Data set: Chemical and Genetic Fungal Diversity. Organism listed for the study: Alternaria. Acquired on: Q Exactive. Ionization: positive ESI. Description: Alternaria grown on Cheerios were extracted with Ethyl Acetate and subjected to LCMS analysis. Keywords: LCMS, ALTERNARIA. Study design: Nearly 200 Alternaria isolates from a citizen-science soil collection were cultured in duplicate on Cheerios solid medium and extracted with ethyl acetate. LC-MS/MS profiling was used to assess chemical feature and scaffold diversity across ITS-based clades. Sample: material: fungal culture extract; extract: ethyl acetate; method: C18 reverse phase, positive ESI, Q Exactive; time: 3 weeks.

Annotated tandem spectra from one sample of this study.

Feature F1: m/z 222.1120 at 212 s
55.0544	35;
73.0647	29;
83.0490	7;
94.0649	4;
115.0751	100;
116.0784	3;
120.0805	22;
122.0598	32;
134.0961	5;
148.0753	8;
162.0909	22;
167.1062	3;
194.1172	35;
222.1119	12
Composition C12H16NO3+; not identified further. Confidence 0.99.
Annotated peaks: 222.1119 precursor | 194.1172 C11H16NO2+ (loss of CO) | 162.0909 C10H12NO+ (loss of C2H4O2) | 148.0753 C9H10NO+ (loss of C3H6O2) | 134.0961 C9H12N+ (loss of C3H4O3) | 122.0598 C7H8NO+ | 120.0805 C8H10N+ | 115.0751 C6H11O2+ | 83.0490 C5H7O+ | 73.0647 C4H9O+ | 55.0544 C4H7+

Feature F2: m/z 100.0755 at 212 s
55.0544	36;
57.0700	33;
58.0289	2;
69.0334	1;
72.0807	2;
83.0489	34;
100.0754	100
Composition C5H10NO+; not identified further. Confidence 1.00.
Annotated peaks: 100.0754 precursor | 83.0489 C5H7O+ (loss of NH3) | 72.0807 C4H10N+ (loss of CO) | 58.0289 C2H4NO+ (loss of C3H6) | 57.0700 C4H9+ (loss of HNCO) | 55.0544 C4H7+ (loss of CH3NO)

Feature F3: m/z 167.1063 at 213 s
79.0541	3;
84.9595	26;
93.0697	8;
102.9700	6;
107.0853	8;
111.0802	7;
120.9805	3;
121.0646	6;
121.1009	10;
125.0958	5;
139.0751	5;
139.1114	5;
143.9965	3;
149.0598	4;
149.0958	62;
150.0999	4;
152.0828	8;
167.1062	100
Composition C10H15O2+; not identified further. Confidence 1.00.
Annotated peaks: 167.1062 precursor | 152.0828 C9H12O2+• | 149.0958 C10H13O+ (loss of H2O) | 139.1114 C9H15O+ (loss of CO) | 139.0751 C8H11O2+ (loss of C2H4) | 125.0958 C8H13O+ (loss of C2H2O) | 121.1009 C9H13+ (loss of CH2O2) | 121.0646 C8H9O+ (loss of C2H6O) | 111.0802 C7H11O+ (loss of C3H4O) | 107.0853 C8H11+ (loss of C2H4O2) | 93.0697 C7H9+ (loss of C3H6O2) | 79.0541 C6H7+ (loss of C4H8O2)

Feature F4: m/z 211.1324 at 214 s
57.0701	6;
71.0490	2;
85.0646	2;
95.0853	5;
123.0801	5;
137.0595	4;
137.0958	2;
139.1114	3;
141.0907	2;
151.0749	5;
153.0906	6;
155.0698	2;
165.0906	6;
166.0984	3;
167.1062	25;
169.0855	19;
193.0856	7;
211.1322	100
Composition C12H19O3+; not identified further. Confidence 1.00.
Annotated peaks: 211.1322 precursor | 169.0855 C9H13O3+ (loss of C3H6) | 167.1062 C10H15O2+ (loss of C2H4O) | 166.0984 C10H14O2+• | 165.0906 C10H13O2+ (loss of C2H6O) | 155.0698 C8H11O3+ (loss of C4H8) | 153.0906 C9H13O2+ (loss of C3H6O) | 151.0749 C9H11O2+ (loss of C3H8O) | 141.0907 C8H13O2+ (loss of C4H6O) | 139.1114 C9H15O+ (loss of C3H4O2) | 137.0958 C9H13O+ (loss of C3H6O2) | 137.0595 C8H9O2+ (loss of C4H10O) | 123.0801 C8H11O+ (loss of C4H8O2) | 95.0853 C7H11+ | 85.0646 C5H9O+ | 71.0490 C4H7O+ | 57.0701 C4H9+

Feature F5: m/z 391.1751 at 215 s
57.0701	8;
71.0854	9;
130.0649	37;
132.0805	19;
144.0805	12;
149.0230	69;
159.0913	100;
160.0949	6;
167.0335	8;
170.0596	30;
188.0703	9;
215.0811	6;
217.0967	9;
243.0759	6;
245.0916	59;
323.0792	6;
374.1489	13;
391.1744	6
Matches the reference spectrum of H-trp-trp-oh. Formula C22H22N4O3, ion [M+H]+, structure NC(Cc1c[nH]c2ccccc12)C(=O)NC(Cc1c[nH]c2ccccc12)C(=O)O.
Annotated peaks: 391.1744 precursor | 374.1489 C22H20N3O3+ (loss of NH3) | 245.0916 C13H13N2O3+ | 243.0759 C13H11N2O3+ | 217.0967 C12H13N2O2+ | 215.0811 C12H11N2O2+ | 188.0703 C11H10NO2+ (piece *C(Cc1c[nH]c2ccccc12)C(=O)O) | 170.0596 C11H8NO+ | 159.0913 C10H11N2+ tryptophan immonium | 149.0230 C8H5O3+ | 144.0805 C10H10N+ | 132.0805 C9H10N+ (piece *Cc1c[nH]c2ccccc12) | 130.0649 C9H8N+ indolylmethyl (quinolinium) | 71.0854 C5H11+ | 57.0701 C4H9+

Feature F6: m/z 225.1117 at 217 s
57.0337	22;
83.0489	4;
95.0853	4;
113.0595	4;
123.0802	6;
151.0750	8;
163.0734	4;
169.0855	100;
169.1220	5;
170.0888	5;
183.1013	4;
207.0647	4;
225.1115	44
Likely formula C12H16O4 ([M+H]+, ion C12H17O4+). Class: Pyrans. Confidence 1.00.
Possible structures for C12H16O4 [M+H]+ (probability): 0.11 CCC(=O)C(C)c1oc(=O)c(C)c(O)c1C (in silico) | 0.89 other
Annotated peaks: 225.1115 precursor | 169.1220 C10H17O2+ (loss of C2O2) | 169.0855 C9H13O3+ (loss of C3H4O) | 151.0750 C9H11O2+ (loss of C3H6O2) | 123.0802 C8H11O+ | 83.0489 C5H7O+ | 57.0337 C3H5O+

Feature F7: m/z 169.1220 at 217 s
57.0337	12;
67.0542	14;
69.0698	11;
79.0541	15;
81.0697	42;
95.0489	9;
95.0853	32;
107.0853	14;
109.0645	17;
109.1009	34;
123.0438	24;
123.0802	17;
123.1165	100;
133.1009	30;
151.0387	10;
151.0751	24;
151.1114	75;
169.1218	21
Composition C10H17O2+; not identified further. Confidence 1.00.
Annotated peaks: 169.1218 precursor | 151.1114 C10H15O+ (loss of H2O) | 133.1009 C10H13+ (loss of 2 H2O) | 123.1165 C9H15+ (loss of CH2O2) | 123.0802 C8H11O+ (loss of C2H6O) | 109.1009 C8H13+ (loss of C2H4O2) | 109.0645 C7H9O+ (loss of C3H8O) | 107.0853 C8H11+ (loss of C2H6O2) | 95.0853 C7H11+ (loss of C3H6O2) | 95.0489 C6H7O+ (loss of C4H10O) | 81.0697 C6H9+ (loss of C4H8O2) | 79.0541 C6H7+ (loss of C4H10O2) | 69.0698 C5H9+ | 67.0542 C5H7+ | 57.0337 C3H5O+

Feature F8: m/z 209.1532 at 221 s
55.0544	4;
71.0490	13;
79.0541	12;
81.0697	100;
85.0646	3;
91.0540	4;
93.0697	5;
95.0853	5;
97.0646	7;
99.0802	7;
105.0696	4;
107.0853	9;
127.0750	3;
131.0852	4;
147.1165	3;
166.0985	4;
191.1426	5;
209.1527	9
Composition C13H21O2+; not identified further. Confidence 1.00.
Annotated peaks: 209.1527 precursor | 191.1426 C13H19O+ (loss of H2O) | 131.0852 C10H11+ (loss of C3H10O2) | 107.0853 C8H11+ | 105.0696 C8H9+ | 99.0802 C6H11O+ | 97.0646 C6H9O+ | 95.0853 C7H11+ | 93.0697 C7H9+ | 91.0540 C7H7+ | 81.0697 C6H9+ | 79.0541 C6H7+ | 71.0490 C4H7O+

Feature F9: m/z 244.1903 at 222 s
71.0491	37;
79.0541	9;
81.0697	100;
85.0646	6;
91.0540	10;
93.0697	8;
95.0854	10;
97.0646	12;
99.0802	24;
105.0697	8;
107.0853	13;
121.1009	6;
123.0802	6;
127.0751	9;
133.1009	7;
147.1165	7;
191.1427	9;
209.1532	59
Likely formula C13H22O3 ([M+NH4]+, ion C13H26NO3+). Confidence 0.99.
Annotated peaks: 209.1532 C13H21O2+ (loss of H2O + NH3) | 191.1427 C13H19O+ (loss of 2 H2O + NH3) | 147.1165 C11H15+ (loss of C2H11NO3) | 133.1009 C10H13+ | 127.0751 C7H11O2+ | 123.0802 C8H11O+ | 121.1009 C9H13+ | 107.0853 C8H11+ | 105.0697 C8H9+ | 99.0802 C6H11O+ | 97.0646 C6H9O+ | 95.0854 C7H11+ | 93.0697 C7H9+ | 91.0540 C7H7+ | 85.0646 C5H9O+ | 81.0697 C6H9+ | 79.0541 C6H7+ | 71.0491 C4H7O+

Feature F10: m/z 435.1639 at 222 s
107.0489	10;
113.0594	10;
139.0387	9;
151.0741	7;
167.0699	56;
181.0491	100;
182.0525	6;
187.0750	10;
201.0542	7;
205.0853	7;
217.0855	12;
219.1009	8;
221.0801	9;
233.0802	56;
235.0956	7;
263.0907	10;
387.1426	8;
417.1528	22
Likely formula C22H26O9 ([M+H]+, ion C22H27O9+). Class: Furanoid lignans. Confidence 0.97.
Possible structures for C22H26O9 [M+H]+ (probability): 0.45 Ciwujiatone, COc1cc(C(=O)C2COC(c3cc(OC)c(O)c(OC)c3)C2CO)cc(OC)c1O | 0.03 COc1cc(C2OCC3C2COC3(O)c2cc(OC)c(O)c(OC)c2)cc(OC)c1O (in silico) | 0.52 other
Annotated peaks: 417.1528 C22H25O8+ (loss of H2O) | 387.1426 C21H23O7+ (loss of CH4O2) | 263.0907 C14H15O5+ | 235.0956 C13H15O4+ | 233.0802 C13H13O4+ | 221.0801 C12H13O4+ | 219.1009 C13H15O3+ | 217.0855 C13H13O3+ | 205.0853 C12H13O3+ | 201.0542 C12H9O3+ | 187.0750 C12H11O2+ | 181.0491 C9H9O4+ | 167.0699 C9H11O3+ | 151.0741 C9H11O2+ | 139.0387 C7H7O3+ | 113.0594 C6H9O2+ | 107.0489 C7H7O+

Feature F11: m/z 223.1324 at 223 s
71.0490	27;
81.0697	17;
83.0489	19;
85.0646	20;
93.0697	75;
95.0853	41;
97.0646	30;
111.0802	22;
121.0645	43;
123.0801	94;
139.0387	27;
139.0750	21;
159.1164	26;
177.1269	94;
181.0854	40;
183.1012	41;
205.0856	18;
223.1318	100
Composition C13H19O3+; not identified further. Confidence 1.00.
Annotated peaks: 223.1318 precursor | 183.1012 C10H15O3+ (loss of C3H4) | 181.0854 C10H13O3+ (loss of C3H6) | 177.1269 C12H17O+ (loss of CH2O2) | 159.1164 C12H15+ (loss of CH2O2 + H2O) | 139.0750 C8H11O2+ (loss of C5H8O) | 139.0387 C7H7O3+ (loss of C6H12) | 123.0801 C8H11O+ | 121.0645 C8H9O+ | 111.0802 C7H11O+ | 97.0646 C6H9O+ | 95.0853 C7H11+ | 93.0697 C7H9+ | 85.0646 C5H9O+ | 83.0489 C5H7O+ | 81.0697 C6H9+ | 71.0490 C4H7O+

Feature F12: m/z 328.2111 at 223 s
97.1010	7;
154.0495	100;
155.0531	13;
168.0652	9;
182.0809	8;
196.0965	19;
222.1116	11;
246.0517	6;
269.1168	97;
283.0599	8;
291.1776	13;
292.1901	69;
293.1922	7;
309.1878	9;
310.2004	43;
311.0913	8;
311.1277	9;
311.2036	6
Composition C17H30NO5+; not identified further. Confidence 0.98.
Annotated peaks: 310.2004 C17H28NO4+ (loss of H2O) | 292.1901 C17H26NO3+ (loss of 2 H2O) | 196.0965 C10H14NO3+ | 182.0809 C9H12NO3+ | 168.0652 C8H10NO3+ | 154.0495 C7H8NO3+ | 97.1010 C7H13+

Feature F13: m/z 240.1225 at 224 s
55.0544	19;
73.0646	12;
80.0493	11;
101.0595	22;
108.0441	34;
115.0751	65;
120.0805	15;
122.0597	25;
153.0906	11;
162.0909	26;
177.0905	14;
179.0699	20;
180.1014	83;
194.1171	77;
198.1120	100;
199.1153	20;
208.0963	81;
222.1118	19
Likely formula C12H17NO4 ([M+H]+, ion C12H18NO4+). Confidence 0.95.
Annotated peaks: 222.1118 C12H16NO3+ (loss of H2O) | 208.0963 C11H14NO3+ (loss of CH4O) | 198.1120 C10H16NO3+ (loss of C2H2O) | 194.1171 C11H16NO2+ (loss of CH2O2) | 180.1014 C10H14NO2+ (loss of C2H4O2) | 179.0699 C10H11O3+ (loss of C2H7NO) | 177.0905 C11H13O2+ (loss of CH5NO2) | 162.0909 C10H12NO+ (loss of C2H6O3) | 153.0906 C9H13O2+ (loss of C3H5NO2) | 122.0597 C7H8NO+ | 120.0805 C8H10N+ | 115.0751 C6H11O2+ | 108.0441 C6H6NO+ | 101.0595 C5H9O2+ | 80.0493 C5H6N+ | 73.0646 C4H9O+ | 55.0544 C4H7+

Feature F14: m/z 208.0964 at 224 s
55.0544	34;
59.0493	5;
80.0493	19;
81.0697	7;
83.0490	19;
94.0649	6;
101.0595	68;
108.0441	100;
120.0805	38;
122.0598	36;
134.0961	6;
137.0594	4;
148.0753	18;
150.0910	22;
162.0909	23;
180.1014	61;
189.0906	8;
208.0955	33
Composition C11H14NO3+; not identified further. Confidence 0.99.
Annotated peaks: 208.0955 precursor | 180.1014 C10H14NO2+ (loss of CO) | 162.0909 C10H12NO+ (loss of CH2O2) | 150.0910 C9H12NO+ (loss of C2H2O2) | 148.0753 C9H10NO+ (loss of C2H4O2) | 134.0961 C9H12N+ (loss of C2H2O3) | 122.0598 C7H8NO+ (loss of C4H6O2) | 120.0805 C8H10N+ (loss of C3H4O3) | 108.0441 C6H6NO+ | 101.0595 C5H9O2+ | 94.0649 C6H8N+ | 83.0490 C5H7O+ | 81.0697 C6H9+ | 80.0493 C5H6N+ | 59.0493 C3H7O+ | 55.0544 C4H7+

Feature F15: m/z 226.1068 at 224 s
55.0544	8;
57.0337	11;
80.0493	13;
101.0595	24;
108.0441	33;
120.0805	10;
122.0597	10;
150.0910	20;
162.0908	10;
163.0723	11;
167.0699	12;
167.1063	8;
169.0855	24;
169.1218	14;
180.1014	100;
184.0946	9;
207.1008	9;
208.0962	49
Likely formula C11H15NO4 ([M+H]+, ion C11H16NO4+). Confidence 0.95.
Possible structures for C11H15NO4 [M+H]+ (probability): 0.11 5-[2-formyl-5-(hydroxymethyl)pyrrol-1-yl]pentanoic acid, O=Cc1ccc(CO)n1CCCCC(=O)O (in silico) | 0.89 other
Annotated peaks: 208.0962 C11H14NO3+ (loss of H2O) | 180.1014 C10H14NO2+ (loss of CH2O2) | 169.0855 C9H13O3+ (loss of C2H3NO) | 167.1063 C10H15O2+ (loss of CHNO2) | 167.0699 C9H11O3+ (loss of C2H5NO) | 162.0908 C10H12NO+ (loss of CH2O2 + H2O) | 150.0910 C9H12NO+ (loss of C2H4O3) | 122.0597 C7H8NO+ | 120.0805 C8H10N+ | 108.0441 C6H6NO+ | 101.0595 C5H9O2+ | 80.0493 C5H6N+ | 57.0337 C3H5O+ | 55.0544 C4H7+

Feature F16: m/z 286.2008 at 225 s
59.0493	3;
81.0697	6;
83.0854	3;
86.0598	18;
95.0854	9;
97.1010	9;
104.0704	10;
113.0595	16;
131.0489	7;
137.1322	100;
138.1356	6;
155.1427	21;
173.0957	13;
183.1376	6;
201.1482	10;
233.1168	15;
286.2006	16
Composition C15H28NO4+; not identified further. Confidence 1.00.
Annotated peaks: 286.2006 precursor | 201.1482 C11H21O3+ (loss of C4H7NO) | 183.1376 C11H19O2+ | 173.0957 C12H13O+ | 155.1427 C10H19O+ | 137.1322 C10H17+ | 131.0489 C9H7O+ | 113.0595 C6H9O2+ | 104.0704 C4H10NO2+ | 97.1010 C7H13+ | 95.0854 C7H11+ | 86.0598 C4H8NO+ | 81.0697 C6H9+

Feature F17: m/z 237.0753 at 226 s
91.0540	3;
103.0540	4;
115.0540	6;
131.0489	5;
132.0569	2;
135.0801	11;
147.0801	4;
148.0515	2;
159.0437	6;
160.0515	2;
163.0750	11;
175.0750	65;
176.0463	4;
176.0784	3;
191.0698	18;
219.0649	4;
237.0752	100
Likely formula C12H12O5 ([M+H]+, ion C12H13O5+). Confidence 0.98.
Possible structures for C12H12O5 [M+H]+ (probability): 0.23 Herbarin A, COc1cc(=O)oc(C=CC=CC(=O)O)c1C | 0.77 other
Annotated peaks: 237.0752 precursor | 219.0649 C12H11O4+ (loss of H2O) | 191.0698 C11H11O3+ (loss of CH2O2) | 175.0750 C11H11O2+ (loss of CH2O3) | 163.0750 C10H11O2+ (loss of C2H2O3) | 159.0437 C10H7O2+ (loss of C2H6O3) | 147.0801 C10H11O+ (loss of C2H2O4) | 135.0801 C9H11O+ | 131.0489 C9H7O+ | 115.0540 C9H7+ | 103.0540 C8H7+ | 91.0540 C7H7+

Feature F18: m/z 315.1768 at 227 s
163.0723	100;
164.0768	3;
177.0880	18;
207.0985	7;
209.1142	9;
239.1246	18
Composition C12H23N6O4+; not identified further. Another ion of the same compound would help confirm this. Confidence 0.96.
Annotated peaks: 239.1246 C9H15N6O2+ (loss of C3H8O2) | 209.1142 C8H13N6O+ | 163.0723 C6H7N6+

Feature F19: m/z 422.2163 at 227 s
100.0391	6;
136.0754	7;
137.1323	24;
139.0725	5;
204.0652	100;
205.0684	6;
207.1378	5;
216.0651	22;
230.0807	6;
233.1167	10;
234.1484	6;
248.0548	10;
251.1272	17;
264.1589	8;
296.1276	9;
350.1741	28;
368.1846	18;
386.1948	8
Likely formula C22H31NO7 ([M+H]+, ion C22H32NO7+). Confidence 0.97.
Annotated peaks: 386.1948 C22H28NO5+ (loss of 2 H2O) | 368.1846 C22H26NO4+ (loss of 3 H2O) | 350.1741 C22H24NO3+ (loss of H8O4) | 264.1589 C15H22NO3+ | 251.1272 C14H19O4+ | 248.0548 C12H10NO5+ | 234.1484 C14H20NO2+ | 233.1167 C14H17O3+ | 230.0807 C13H12NO3+ | 216.0651 C12H10NO3+ | 207.1378 C13H19O2+ | 204.0652 C11H10NO3+ | 137.1323 C10H17+ | 136.0754 C8H10NO+ | 100.0391 C4H6NO2+

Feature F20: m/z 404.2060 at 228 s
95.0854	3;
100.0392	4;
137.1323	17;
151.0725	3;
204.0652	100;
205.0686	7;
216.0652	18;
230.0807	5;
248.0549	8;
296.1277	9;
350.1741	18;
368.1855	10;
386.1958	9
Composition C22H30NO6+; not identified further. Confidence 1.00.
Annotated peaks: 386.1958 C22H28NO5+ (loss of H2O) | 368.1855 C22H26NO4+ (loss of 2 H2O) | 350.1741 C22H24NO3+ (loss of 3 H2O) | 248.0549 C12H10NO5+ | 230.0807 C13H12NO3+ | 216.0652 C12H10NO3+ | 204.0652 C11H10NO3+ | 137.1323 C10H17+ | 100.0392 C4H6NO2+

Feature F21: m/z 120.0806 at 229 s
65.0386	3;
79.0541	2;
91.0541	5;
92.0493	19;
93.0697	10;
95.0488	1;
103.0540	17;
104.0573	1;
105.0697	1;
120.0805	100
Composition C8H10N+; not identified further. Confidence 1.00.
Annotated peaks: 120.0805 precursor | 103.0540 C8H7+ (loss of NH3) | 93.0697 C7H9+ (loss of HCN) | 92.0493 C6H6N+ (loss of C2H4) | 91.0541 C7H7+ (loss of CH3N) | 79.0541 C6H7+ (loss of C2H3N) | 65.0386 C5H5+ (loss of C3H5N)

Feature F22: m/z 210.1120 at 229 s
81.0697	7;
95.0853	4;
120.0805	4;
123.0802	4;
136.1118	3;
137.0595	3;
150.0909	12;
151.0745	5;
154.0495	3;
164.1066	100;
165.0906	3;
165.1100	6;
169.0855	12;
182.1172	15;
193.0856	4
Composition C11H16NO3+; not identified further. Confidence 1.00.
Annotated peaks: 193.0856 C11H13O3+ (loss of NH3) | 182.1172 C10H16NO2+ (loss of CO) | 169.0855 C9H13O3+ (loss of C2H3N) | 164.1066 C10H14NO+ (loss of CH2O2) | 151.0745 C9H11O2+ (loss of C2H5NO) | 150.0909 C9H12NO+ (loss of C2H4O2) | 120.0805 C8H10N+ (loss of C3H6O3) | 81.0697 C6H9+

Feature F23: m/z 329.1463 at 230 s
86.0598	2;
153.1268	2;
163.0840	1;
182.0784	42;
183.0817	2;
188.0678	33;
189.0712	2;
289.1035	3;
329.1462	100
Likely formula C16H22N2O4 ([M+Na]+, ion C16H22N2NaO4+). Confidence 0.98.
Possible structures for C16H22N2O4 [M+Na]+ (probability): 0.28 Acetyl-valyl-phenylalanine, CC(=O)NC(C(=O)NC(Cc1ccccc1)C(=O)O)C(C)C | 0.72 other
Annotated peaks: 329.1462 precursor | 188.0678 C9H11NNaO2+ | 182.0784 C7H13NNaO3+ | 153.1268 C10H17O+

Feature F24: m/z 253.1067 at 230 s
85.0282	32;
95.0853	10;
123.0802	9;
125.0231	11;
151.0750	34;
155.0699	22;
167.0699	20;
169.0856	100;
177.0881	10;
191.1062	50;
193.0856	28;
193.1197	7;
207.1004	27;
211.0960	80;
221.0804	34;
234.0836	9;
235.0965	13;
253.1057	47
Likely formula C13H16O5 ([M+H]+, ion C13H17O5+). Confidence 0.91.
Annotated peaks: 253.1057 precursor | 235.0965 C13H15O4+ (loss of H2O) | 221.0804 C12H13O4+ (loss of CH4O) | 211.0960 C11H15O4+ (loss of C2H2O) | 207.1004 C12H15O3+ (loss of CH2O2) | 193.0856 C11H13O3+ (loss of C2H4O2) | 191.1062 C12H15O2+ (loss of CH2O3) | 169.0856 C9H13O3+ (loss of C4H4O2) | 167.0699 C9H11O3+ (loss of C4H6O2) | 155.0699 C8H11O3+ (loss of C5H6O2) | 151.0750 C9H11O2+ | 125.0231 C6H5O3+ | 123.0802 C8H11O+ | 95.0853 C7H11+ | 85.0282 C4H5O2+

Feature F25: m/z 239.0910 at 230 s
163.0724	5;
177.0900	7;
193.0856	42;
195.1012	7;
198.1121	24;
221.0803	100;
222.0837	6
Likely formula C12H14O5 ([M+H]+, ion C12H15O5+). Confidence 0.95.
Annotated peaks: 221.0803 C12H13O4+ (loss of H2O) | 195.1012 C11H15O3+ (loss of CO2) | 193.0856 C11H13O3+ (loss of CH2O2) | 177.0900 C11H13O2+ (loss of CH2O3)

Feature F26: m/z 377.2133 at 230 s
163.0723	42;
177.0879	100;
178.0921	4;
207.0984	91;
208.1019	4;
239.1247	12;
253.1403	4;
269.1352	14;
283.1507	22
[M+H]+ of C14H28N6O6; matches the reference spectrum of COCN(CO)c1nc(N(COC)COC)nc(N(COC)COC)n1.
Annotated peaks: 283.1507 C11H19N6O3+ (loss of C3H10O3) | 207.0984 C8H11N6O+ | 177.0879 C7H9N6+ | 163.0723 C6H7N6+

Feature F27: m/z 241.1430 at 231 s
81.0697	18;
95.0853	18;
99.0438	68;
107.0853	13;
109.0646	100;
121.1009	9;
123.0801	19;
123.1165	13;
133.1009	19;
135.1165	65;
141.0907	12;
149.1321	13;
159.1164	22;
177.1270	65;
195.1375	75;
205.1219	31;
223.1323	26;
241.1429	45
Composition C13H21O4+; not identified further. Confidence 1.00.
Annotated peaks: 241.1429 precursor | 223.1323 C13H19O3+ (loss of H2O) | 205.1219 C13H17O2+ (loss of 2 H2O) | 195.1375 C12H19O2+ (loss of CH2O2) | 177.1270 C12H17O+ (loss of CH2O2 + H2O) | 159.1164 C12H15+ (loss of CH6O4) | 149.1321 C11H17+ (loss of C2H4O4) | 141.0907 C8H13O2+ | 135.1165 C10H15+ | 133.1009 C10H13+ | 123.1165 C9H15+ | 123.0801 C8H11O+ | 121.1009 C9H13+ | 109.0646 C7H9O+ | 107.0853 C8H11+ | 99.0438 C5H7O2+ | 95.0853 C7H11+ | 81.0697 C6H9+

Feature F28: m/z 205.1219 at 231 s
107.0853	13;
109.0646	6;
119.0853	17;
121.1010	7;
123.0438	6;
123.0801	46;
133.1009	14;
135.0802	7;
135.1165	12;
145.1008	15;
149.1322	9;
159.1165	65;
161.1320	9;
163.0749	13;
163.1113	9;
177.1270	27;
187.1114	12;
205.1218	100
Composition C13H17O2+; not identified further. Confidence 1.00. Co-elutes with F27, which gives this ion as a fragment: possibly formed in the source.
Annotated peaks: 205.1218 precursor | 187.1114 C13H15O+ (loss of H2O) | 177.1270 C12H17O+ (loss of CO) | 163.1113 C11H15O+ (loss of C2H2O) | 163.0749 C10H11O2+ (loss of C3H6) | 161.1320 C12H17+ (loss of CO2) | 159.1165 C12H15+ (loss of CH2O2) | 149.1322 C11H17+ (loss of C2O2) | 145.1008 C11H13+ (loss of C2H4O2) | 135.1165 C10H15+ (loss of C3H2O2) | 135.0802 C9H11O+ (loss of C4H6O) | 133.1009 C10H13+ (loss of C3H4O2) | 123.0801 C8H11O+ (loss of C5H6O) | 123.0438 C7H7O2+ (loss of C6H10) | 121.1010 C9H13+ (loss of C4H4O2) | 119.0853 C9H11+ (loss of C4H6O2) | 109.0646 C7H9O+ (loss of C6H8O) | 107.0853 C8H11+ (loss of C5H6O2)

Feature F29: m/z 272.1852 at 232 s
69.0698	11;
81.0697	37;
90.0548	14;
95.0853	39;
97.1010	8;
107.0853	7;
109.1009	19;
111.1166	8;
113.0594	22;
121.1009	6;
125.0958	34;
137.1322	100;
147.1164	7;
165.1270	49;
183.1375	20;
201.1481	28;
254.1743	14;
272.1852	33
Composition C14H26NO4+; not identified further. Confidence 0.99.
Annotated peaks: 272.1852 precursor | 254.1743 C14H24NO3+ (loss of H2O) | 201.1481 C11H21O3+ (loss of C3H5NO) | 183.1375 C11H19O2+ (loss of C3H7NO2) | 165.1270 C11H17O+ | 147.1164 C11H15+ | 137.1322 C10H17+ | 125.0958 C8H13O+ | 121.1009 C9H13+ | 113.0594 C6H9O2+ | 111.1166 C8H15+ | 109.1009 C8H13+ | 107.0853 C8H11+ | 97.1010 C7H13+ | 95.0853 C7H11+ | 90.0548 C3H8NO2+ | 81.0697 C6H9+ | 69.0698 C5H9+
